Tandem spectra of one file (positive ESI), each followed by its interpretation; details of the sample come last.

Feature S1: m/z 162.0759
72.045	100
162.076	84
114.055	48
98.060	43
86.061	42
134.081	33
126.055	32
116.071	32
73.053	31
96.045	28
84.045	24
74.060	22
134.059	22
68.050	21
Composition C6H12NO4+; not identified further. Retention 0.5 min.
Annotated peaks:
  68.050 C4H6N+ loss of C2H6O4
  72.045 C3H6NO+ loss of C3H6O3
  74.060 C3H8NO+ loss of C3H4O3
  84.045 C4H6NO+ loss of C2H6O3
  86.061 C4H8NO+ loss of C2H4O3
  96.045 C5H6NO+ loss of CH6O3
  98.060 C5H8NO+ loss of CH2O2 + H2O
  114.055 C5H8NO2+ loss of CH4O2
  116.071 C5H10NO2+ loss of CH2O2
  126.055 C6H8NO2+ loss of 2 H2O
  134.081 C5H12NO3+ loss of CO
  162.076 precursor

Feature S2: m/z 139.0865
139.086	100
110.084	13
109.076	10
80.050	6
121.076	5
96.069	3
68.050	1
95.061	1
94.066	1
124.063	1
Composition C7H11N2O+; not identified further. Retention 0.5 min.
Annotated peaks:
  68.050 C4H6N+ loss of C3H5NO
  80.050 C5H6N+ loss of C2H5NO
  94.066 C6H8N+ loss of CH3NO
  95.061 C5H7N2+ loss of C2H4O
  109.076 C6H9N2+ loss of CH2O
  121.076 C7H9N2+ loss of H2O
  139.086 precursor

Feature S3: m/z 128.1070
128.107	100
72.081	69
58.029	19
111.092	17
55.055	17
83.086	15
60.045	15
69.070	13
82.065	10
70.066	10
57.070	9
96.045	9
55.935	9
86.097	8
Composition C7H14NO+; not identified further. Retention 0.5 min.
Annotated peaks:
  55.055 C4H7+ loss of C3H7NO
  57.070 C4H9+ loss of C3H5NO
  58.029 C2H4NO+ loss of C5H10
  60.045 C2H6NO+ loss of C5H8
  69.070 C5H9+ loss of C2H5NO
  70.066 C4H8N+ loss of C3H6O
  72.081 C4H10N+ loss of C3H4O
  82.065 C5H8N+ loss of C2H6O
  83.086 C6H11+ loss of CH3NO
  86.097 C5H12N+ loss of C2H2O
  128.107 precursor

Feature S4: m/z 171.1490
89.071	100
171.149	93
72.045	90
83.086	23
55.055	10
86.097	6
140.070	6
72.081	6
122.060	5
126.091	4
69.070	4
C9H19N2O+; most likely C9H18N2O as [M+H]+. No structure assigned. Retention 0.5 min.
Annotated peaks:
  55.055 C4H7+ loss of C5H12N2O
  69.070 C5H9+ loss of C4H10N2O
  72.045 C3H6NO+ loss of C6H13N
  72.081 C4H10N+ loss of C5H9NO
  83.086 C6H11+ loss of C3H8N2O
  86.097 C5H12N+ loss of C4H7NO
  89.071 C3H9N2O+ loss of C6H10
  126.091 C7H12NO+ loss of C2H7N
  171.149 precursor
Structure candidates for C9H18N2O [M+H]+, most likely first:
  3-Cyclohexyl-1,1-dimethylurea, CN(C)C(=O)NC1CCCCC1, p=0.38
  other, p=0.62

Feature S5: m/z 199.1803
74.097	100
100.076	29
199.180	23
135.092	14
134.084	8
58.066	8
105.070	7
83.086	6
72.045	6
C11H23N2O+; most likely C11H22N2O as [M+H]+. No structure assigned. Likely class: Organic carbonic acids and derivatives. Retention 0.5 min.
Annotated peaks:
  58.066 C3H8N+ loss of C8H15NO
  72.045 C3H6NO+ loss of C8H17N
  74.097 C4H12N+ loss of C7H11NO
  83.086 C6H11+ loss of C5H12N2O
  100.076 C5H10NO+ loss of C6H13N
  105.070 C8H9+ loss of C3H14N2O
  199.180 precursor
Structure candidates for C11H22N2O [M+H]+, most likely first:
  3-cyclohexyl-1,1-diethylurea, CCN(CC)C(=O)NC1CCCCC1, p=0.20
  other, p=0.80

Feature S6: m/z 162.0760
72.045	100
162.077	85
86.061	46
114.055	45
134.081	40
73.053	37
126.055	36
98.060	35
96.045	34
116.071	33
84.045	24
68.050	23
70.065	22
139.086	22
Composition C6H12NO4+; not identified further. Retention 0.5 min.
Annotated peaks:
  68.050 C4H6N+ loss of C2H6O4
  70.065 C4H8N+ loss of C2H4O4
  72.045 C3H6NO+ loss of C3H6O3
  84.045 C4H6NO+ loss of C2H6O3
  86.061 C4H8NO+ loss of C2H4O3
  96.045 C5H6NO+ loss of CH6O3
  98.060 C5H8NO+ loss of CH2O2 + H2O
  114.055 C5H8NO2+ loss of CH4O2
  116.071 C5H10NO2+ loss of CH2O2
  126.055 C6H8NO2+ loss of 2 H2O
  134.081 C5H12NO3+ loss of CO
  162.077 precursor

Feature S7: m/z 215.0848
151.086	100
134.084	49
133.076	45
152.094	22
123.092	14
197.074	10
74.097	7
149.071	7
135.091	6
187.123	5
Ion formula probably C9H15N2O2S+. Retention 0.6 min.
Annotated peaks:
  74.097 C4H12N+ loss of C5H3NO2S
  123.092 C7H11N2+ loss of C2H4O2S
  133.076 C8H9N2+ loss of CH6O2S
  134.084 C8H10N2+•
  135.091 C8H11N2+ loss of CH4O2S
  149.071 C8H9N2O+ loss of CH6OS
  151.086 C8H11N2O+ loss of CH4OS
  152.094 C8H12N2O+•
  197.074 C9H13N2OS+ loss of H2O

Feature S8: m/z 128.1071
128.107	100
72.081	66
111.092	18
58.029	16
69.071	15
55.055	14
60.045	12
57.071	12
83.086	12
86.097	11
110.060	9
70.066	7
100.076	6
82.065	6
Composition C7H14NO+; not identified further. Retention 0.6 min.
Annotated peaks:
  55.055 C4H7+ loss of C3H7NO
  57.071 C4H9+ loss of C3H5NO
  58.029 C2H4NO+ loss of C5H10
  60.045 C2H6NO+ loss of C5H8
  69.071 C5H9+ loss of C2H5NO
  70.066 C4H8N+ loss of C3H6O
  72.081 C4H10N+ loss of C3H4O
  82.065 C5H8N+ loss of C2H6O
  83.086 C6H11+ loss of CH3NO
  86.097 C5H12N+ loss of C2H2O
  100.076 C5H10NO+ loss of C2H4
  128.107 precursor

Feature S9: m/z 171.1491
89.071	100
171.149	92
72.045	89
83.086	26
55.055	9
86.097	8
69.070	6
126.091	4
C9H19N2O+; most likely C9H18N2O as [M+H]+. No structure assigned. Retention 0.6 min.
Annotated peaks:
  55.055 C4H7+ loss of C5H12N2O
  69.070 C5H9+ loss of C4H10N2O
  72.045 C3H6NO+ loss of C6H13N
  83.086 C6H11+ loss of C3H8N2O
  86.097 C5H12N+ loss of C4H7NO
  89.071 C3H9N2O+ loss of C6H10
  126.091 C7H12NO+ loss of C2H7N
  171.149 precursor
Structure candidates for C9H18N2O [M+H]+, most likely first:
  3-Cyclohexyl-1,1-dimethylurea, CN(C)C(=O)NC1CCCCC1, p=0.38
  other, p=0.62

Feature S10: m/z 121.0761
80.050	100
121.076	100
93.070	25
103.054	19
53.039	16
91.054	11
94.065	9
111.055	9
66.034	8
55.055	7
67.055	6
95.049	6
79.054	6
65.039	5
Composition C7H9N2+; not identified further. Retention 0.6 min.
Annotated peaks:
  53.039 C4H5+ loss of C3H4N2
  55.055 C4H7+ loss of C3H2N2
  65.039 C5H5+ loss of C2H4N2
  66.034 C4H4N+ loss of C3H5N
  67.055 C5H7+ loss of C2H2N2
  79.054 C6H7+ loss of CH2N2
  80.050 C5H6N+ loss of C2H3N
  94.065 C6H8N+ loss of HCN
  121.076 precursor

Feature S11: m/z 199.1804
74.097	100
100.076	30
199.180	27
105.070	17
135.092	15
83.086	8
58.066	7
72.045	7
C11H23N2O+; most likely C11H22N2O as [M+H]+. No structure assigned. Likely class: Organic carbonic acids and derivatives. Retention 0.6 min.
Annotated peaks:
  58.066 C3H8N+ loss of C8H15NO
  72.045 C3H6NO+ loss of C8H17N
  74.097 C4H12N+ loss of C7H11NO
  83.086 C6H11+ loss of C5H12N2O
  100.076 C5H10NO+ loss of C6H13N
  105.070 C8H9+ loss of C3H14N2O
  199.180 precursor
Structure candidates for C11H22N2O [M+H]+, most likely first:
  3-cyclohexyl-1,1-diethylurea, CCN(CC)C(=O)NC1CCCCC1, p=0.20
  other, p=0.80

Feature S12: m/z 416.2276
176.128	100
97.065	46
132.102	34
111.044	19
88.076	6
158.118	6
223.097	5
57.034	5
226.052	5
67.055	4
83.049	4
Ion formula probably C20H34NO8+. Retention 0.6 min.
Annotated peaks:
  57.034 C3H5O+
  67.055 C5H7+
  83.049 C5H7O+
  88.076 C4H10NO+
  97.065 C6H9O+
  111.044 C6H7O2+
  132.102 C6H14NO2+
  158.118 C8H16NO2+
  176.128 C8H18NO3+
  223.097 C12H15O4+ loss of C8H19NO4

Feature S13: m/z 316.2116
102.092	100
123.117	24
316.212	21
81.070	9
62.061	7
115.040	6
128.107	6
C16H30NO5+; most likely C16H29NO5 as [M+H]+. No structure assigned. Likely class: Fatty Acyls. Retention 0.7 min.
Annotated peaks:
  62.061 C2H8NO+
  81.070 C6H9+
  102.092 C5H12NO+
  115.040 C5H7O3+
  123.117 C9H15+ loss of C7H15NO5
  128.107 C7H14NO+ loss of C9H16O4
  316.212 precursor
Structure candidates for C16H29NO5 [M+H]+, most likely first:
  COC(=O)CCC(=O)OCCN1C(C)(C)CC(O)CC1(C)C, p=0.11
  CC1(C)CC(OC(=O)CCCC(=O)O)CC(C)(C)N1CCO (in silico), p=0.03
  COC(=O)CCC(=O)OC1CC(C)(C)N(CCO)C(C)(C)C1 (in silico), p=0.03
  other, p=0.83

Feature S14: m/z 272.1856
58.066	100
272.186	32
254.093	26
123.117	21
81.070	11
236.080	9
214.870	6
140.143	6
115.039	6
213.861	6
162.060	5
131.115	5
C14H26NO4+; most likely C14H25NO4 as [M+H]+. No structure assigned. Likely class: Fatty Acyls. Retention 0.7 min.
Annotated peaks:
  58.066 C3H8N+
  81.070 C6H9+ loss of C8H17NO4
  115.039 C5H7O3+ loss of C9H19NO
  123.117 C9H15+ loss of C5H11NO4
  140.143 C9H18N+ loss of C5H8O4
  272.186 precursor
Structure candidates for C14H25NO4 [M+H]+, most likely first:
  COC(=O)CCC(=O)OC1CC(C)(C)NC(C)(C)C1, p=0.25
  CC1(C)CC(OC(=O)CCCC(=O)O)CC(C)(C)N1, p=0.23
  CC(CC(=O)OC1CC(C)(C)NC(C)(C)C1)C(=O)O, p=0.04
  other, p=0.48

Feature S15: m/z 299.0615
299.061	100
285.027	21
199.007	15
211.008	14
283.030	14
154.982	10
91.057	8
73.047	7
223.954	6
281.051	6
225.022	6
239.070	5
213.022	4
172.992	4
No annotation. Retention 0.7 min.

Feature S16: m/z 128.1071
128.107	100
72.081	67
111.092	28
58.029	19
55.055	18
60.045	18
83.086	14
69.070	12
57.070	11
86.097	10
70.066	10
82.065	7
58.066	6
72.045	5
Composition C7H14NO+; not identified further. Retention 0.7 min.
Annotated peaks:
  55.055 C4H7+ loss of C3H7NO
  57.070 C4H9+ loss of C3H5NO
  58.029 C2H4NO+ loss of C5H10
  58.066 C3H8N+ loss of C4H6O
  60.045 C2H6NO+ loss of C5H8
  69.070 C5H9+ loss of C2H5NO
  70.066 C4H8N+ loss of C3H6O
  72.045 C3H6NO+ loss of C4H8
  72.081 C4H10N+ loss of C3H4O
  82.065 C5H8N+ loss of C2H6O
  83.086 C6H11+ loss of CH3NO
  86.097 C5H12N+ loss of C2H2O
  128.107 precursor

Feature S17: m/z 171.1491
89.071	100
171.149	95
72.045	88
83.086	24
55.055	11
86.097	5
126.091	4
C9H19N2O+; most likely C9H18N2O as [M+H]+. No structure assigned. Retention 0.7 min.
Annotated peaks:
  55.055 C4H7+ loss of C5H12N2O
  72.045 C3H6NO+ loss of C6H13N
  83.086 C6H11+ loss of C3H8N2O
  86.097 C5H12N+ loss of C4H7NO
  89.071 C3H9N2O+ loss of C6H10
  126.091 C7H12NO+ loss of C2H7N
  171.149 precursor
Structure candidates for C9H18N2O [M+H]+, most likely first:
  3-Cyclohexyl-1,1-dimethylurea, CN(C)C(=O)NC1CCCCC1, p=0.38
  other, p=0.62

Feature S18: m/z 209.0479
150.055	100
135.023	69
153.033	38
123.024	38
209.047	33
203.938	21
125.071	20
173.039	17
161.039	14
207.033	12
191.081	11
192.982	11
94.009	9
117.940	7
Not annotated. Retention 0.7 min.

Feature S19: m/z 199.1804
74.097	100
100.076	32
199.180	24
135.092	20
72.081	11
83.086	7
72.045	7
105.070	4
C11H23N2O+; most likely C11H22N2O as [M+H]+. No structure assigned. Likely class: Organic carbonic acids and derivatives. Retention 0.7 min.
Annotated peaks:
  72.045 C3H6NO+ loss of C8H17N
  72.081 C4H10N+ loss of C7H13NO
  74.097 C4H12N+ loss of C7H11NO
  83.086 C6H11+ loss of C5H12N2O
  100.076 C5H10NO+ loss of C6H13N
  105.070 C8H9+ loss of C3H14N2O
  199.180 precursor
Structure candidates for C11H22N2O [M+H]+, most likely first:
  3-cyclohexyl-1,1-diethylurea, CCN(CC)C(=O)NC1CCCCC1, p=0.41
  other, p=0.59

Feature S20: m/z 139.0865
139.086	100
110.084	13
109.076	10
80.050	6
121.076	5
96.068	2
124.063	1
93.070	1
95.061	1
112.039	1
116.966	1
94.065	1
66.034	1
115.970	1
Composition C7H11N2O+; not identified further. Retention 0.8 min.
Annotated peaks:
  66.034 C4H4N+ loss of C3H7NO
  80.050 C5H6N+ loss of C2H5NO
  94.065 C6H8N+ loss of CH3NO
  95.061 C5H7N2+ loss of C2H4O
  109.076 C6H9N2+ loss of CH2O
  121.076 C7H9N2+ loss of H2O
  124.063 C6H8N2O+•
  139.086 precursor

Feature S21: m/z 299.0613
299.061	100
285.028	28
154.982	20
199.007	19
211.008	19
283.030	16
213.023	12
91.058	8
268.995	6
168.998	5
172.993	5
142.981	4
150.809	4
Unassigned. Retention 0.8 min.

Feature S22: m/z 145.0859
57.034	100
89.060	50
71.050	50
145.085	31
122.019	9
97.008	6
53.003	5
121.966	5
Composition C7H13O3+; not identified further. Retention 0.8 min.
Annotated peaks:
  53.003 C3HO+ loss of C4H12O2
  57.034 C3H5O+ loss of C4H8O2
  71.050 C4H7O+ loss of C3H6O2
  89.060 C4H9O2+ loss of C3H4O
  145.085 precursor
Structure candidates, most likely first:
  1-butyrylglycerol, CCCC(=O)OCC(O)CO as [M+H-H2O]+, p=0.30
  [(2R)-oxiran-2-yl]methyl butanoate, CCCC(=O)OCC1CO1 as [M+H]+, p=0.05
  other, p=0.65

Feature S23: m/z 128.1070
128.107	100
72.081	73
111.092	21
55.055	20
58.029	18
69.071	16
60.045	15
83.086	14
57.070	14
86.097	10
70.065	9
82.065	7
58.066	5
Composition C7H14NO+; not identified further. Retention 0.8 min.
Annotated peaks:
  55.055 C4H7+ loss of C3H7NO
  57.070 C4H9+ loss of C3H5NO
  58.029 C2H4NO+ loss of C5H10
  58.066 C3H8N+ loss of C4H6O
  60.045 C2H6NO+ loss of C5H8
  69.071 C5H9+ loss of C2H5NO
  70.065 C4H8N+ loss of C3H6O
  72.081 C4H10N+ loss of C3H4O
  82.065 C5H8N+ loss of C2H6O
  83.086 C6H11+ loss of CH3NO
  86.097 C5H12N+ loss of C2H2O
  128.107 precursor

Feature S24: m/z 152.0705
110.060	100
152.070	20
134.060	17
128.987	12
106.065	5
Composition C8H10NO2+; not identified further. Retention 0.8 min.
Annotated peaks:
  106.065 C7H8N+ loss of CH2O2
  110.060 C6H8NO+ loss of C2H2O
  134.060 C8H8NO+ loss of H2O
  152.070 precursor

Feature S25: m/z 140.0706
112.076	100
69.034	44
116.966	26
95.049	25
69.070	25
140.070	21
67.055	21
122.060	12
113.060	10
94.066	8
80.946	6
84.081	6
Composition C7H10NO2+; not identified further. Retention 0.9 min.
Annotated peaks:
  67.055 C5H7+ loss of C2H3NO2
  69.034 C4H5O+ loss of C3H5NO
  69.070 C5H9+ loss of C2HNO2
  84.081 C5H10N+ loss of C2O2
  94.066 C6H8N+ loss of CH2O2
  95.049 C6H7O+ loss of CH3NO
  112.076 C6H10NO+ loss of CO
  113.060 C6H9O2+ loss of HCN
  122.060 C7H8NO+ loss of H2O
  140.070 precursor
Structure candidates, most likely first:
  5-methyl-6-oxopiperidine-2-carboxylic acid, CC1CCC(C(=O)O)NC1=O as [M+H-H2O]+, p=0.05
  3,5-dimethyl-3H-pyridine-2,6-dione, CC1=CC(C)C(=O)NC1=O as [M+H]+, p=0.03
  CCC1=C(C)C(=O)NC1=O as [M+H]+, p=0.03
  other, p=0.89

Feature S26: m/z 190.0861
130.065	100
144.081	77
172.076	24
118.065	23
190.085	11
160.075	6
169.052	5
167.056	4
C11H12NO2+; most likely C11H11NO2 as [M+H]+. No structure assigned. Likely class: Indoles and derivatives. Retention 0.9 min.
Annotated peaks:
  118.065 C8H8N+ loss of C3H4O2
  130.065 C9H8N+ loss of C2H4O2
  144.081 C10H10N+ loss of CH2O2
  160.075 C10H10NO+ loss of CH2O
  172.076 C11H10NO+ loss of H2O
  190.085 precursor
Structure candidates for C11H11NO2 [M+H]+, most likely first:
  2-hydroxy-3-(1H-indol-3-yl)propanal, O=CC(O)Cc1c[nH]c2ccccc12, p=0.25
  2-hydroxy-3-(1H-indol-2-yl)propanal, O=CC(O)Cc1cc2ccccc2[nH]1, p=0.05
  other, p=0.70

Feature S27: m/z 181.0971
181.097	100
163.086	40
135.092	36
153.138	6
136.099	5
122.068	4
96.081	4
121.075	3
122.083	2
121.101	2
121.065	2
Composition C9H13N2O2+; not identified further. Retention 0.9 min.
Annotated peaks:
  96.081 C6H10N+ loss of C3H3NO2
  121.065 C8H9O+ loss of CH4N2O
  121.075 C7H9N2+ loss of C2H4O2
  135.092 C8H11N2+ loss of CH2O2
  136.099 C8H12N2+•
  163.086 C9H11N2O+ loss of H2O
  181.097 precursor

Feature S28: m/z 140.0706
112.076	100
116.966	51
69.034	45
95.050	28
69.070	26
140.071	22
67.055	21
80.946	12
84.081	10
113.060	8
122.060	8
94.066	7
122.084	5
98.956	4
Composition C7H10NO2+; not identified further. Retention 0.9 min.
Annotated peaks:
  67.055 C5H7+ loss of C2H3NO2
  69.034 C4H5O+ loss of C3H5NO
  69.070 C5H9+ loss of C2HNO2
  84.081 C5H10N+ loss of C2O2
  94.066 C6H8N+ loss of CH2O2
  95.050 C6H7O+ loss of CH3NO
  112.076 C6H10NO+ loss of CO
  113.060 C6H9O2+ loss of HCN
  122.060 C7H8NO+ loss of H2O
  140.071 precursor
Structure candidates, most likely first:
  5-methyl-6-oxopiperidine-2-carboxylic acid, CC1CCC(C(=O)O)NC1=O as [M+H-H2O]+, p=0.05
  3,5-dimethyl-3H-pyridine-2,6-dione, CC1=CC(C)C(=O)NC1=O as [M+H]+, p=0.03
  CCC1=C(C)C(=O)NC1=O as [M+H]+, p=0.03
  other, p=0.89

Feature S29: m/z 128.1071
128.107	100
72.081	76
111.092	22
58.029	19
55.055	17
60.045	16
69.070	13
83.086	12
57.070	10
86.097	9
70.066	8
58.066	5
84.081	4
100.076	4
Composition C7H14NO+; not identified further. Retention 1.0 min.
Annotated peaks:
  55.055 C4H7+ loss of C3H7NO
  57.070 C4H9+ loss of C3H5NO
  58.029 C2H4NO+ loss of C5H10
  58.066 C3H8N+ loss of C4H6O
  60.045 C2H6NO+ loss of C5H8
  69.070 C5H9+ loss of C2H5NO
  70.066 C4H8N+ loss of C3H6O
  72.081 C4H10N+ loss of C3H4O
  83.086 C6H11+ loss of CH3NO
  84.081 C5H10N+ loss of C2H4O
  86.097 C5H12N+ loss of C2H2O
  100.076 C5H10NO+ loss of C2H4
  128.107 precursor

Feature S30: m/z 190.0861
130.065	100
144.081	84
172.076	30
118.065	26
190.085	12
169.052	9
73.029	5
C11H12NO2+; most likely C11H11NO2 as [M+H]+. No structure assigned. Likely class: Indoles and derivatives. Retention 1.0 min.
Annotated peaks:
  73.029 C3H5O2+ loss of C8H7N
  118.065 C8H8N+ loss of C3H4O2
  130.065 C9H8N+ loss of C2H4O2
  144.081 C10H10N+ loss of CH2O2
  172.076 C11H10NO+ loss of H2O
  190.085 precursor
Structure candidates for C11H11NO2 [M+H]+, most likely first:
  2-hydroxy-3-(1H-indol-3-yl)propanal, O=CC(O)Cc1c[nH]c2ccccc12, p=0.25
  2-hydroxy-3-(1H-indol-2-yl)propanal, O=CC(O)Cc1cc2ccccc2[nH]1, p=0.05
  other, p=0.70

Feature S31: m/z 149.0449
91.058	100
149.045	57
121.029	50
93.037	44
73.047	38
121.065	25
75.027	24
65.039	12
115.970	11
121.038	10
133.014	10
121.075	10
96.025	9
Unassigned. Retention 1.0 min.

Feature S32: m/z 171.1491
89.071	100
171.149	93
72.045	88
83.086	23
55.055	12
C9H19N2O+; most likely C9H18N2O as [M+H]+. No structure assigned. Retention 1.0 min.
Annotated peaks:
  55.055 C4H7+ loss of C5H12N2O
  72.045 C3H6NO+ loss of C6H13N
  83.086 C6H11+ loss of C3H8N2O
  89.071 C3H9N2O+ loss of C6H10
  171.149 precursor
Structure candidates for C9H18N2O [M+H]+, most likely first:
  3-Cyclohexyl-1,1-dimethylurea, CN(C)C(=O)NC1CCCCC1, p=0.28
  other, p=0.72

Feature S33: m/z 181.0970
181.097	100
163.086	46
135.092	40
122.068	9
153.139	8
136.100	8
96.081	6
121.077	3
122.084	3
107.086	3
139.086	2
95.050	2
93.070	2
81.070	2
Composition C9H13N2O2+; not identified further. Retention 1.0 min.
Annotated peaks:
  81.070 C6H9+ loss of C3H4N2O2
  93.070 C7H9+ loss of C2H4N2O2
  95.050 C6H7O+ loss of C3H6N2O
  96.081 C6H10N+ loss of C3H3NO2
  107.086 C8H11+ loss of CH2N2O2
  121.077 C7H9N2+ loss of C2H4O2
  135.092 C8H11N2+ loss of CH2O2
  136.100 C8H12N2+•
  139.086 C7H11N2O+ loss of C2H2O
  163.086 C9H11N2O+ loss of H2O
  181.097 precursor

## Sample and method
Source: Streptomyces sp.
Mass spectrometer: Q Exactive HF
Dataset: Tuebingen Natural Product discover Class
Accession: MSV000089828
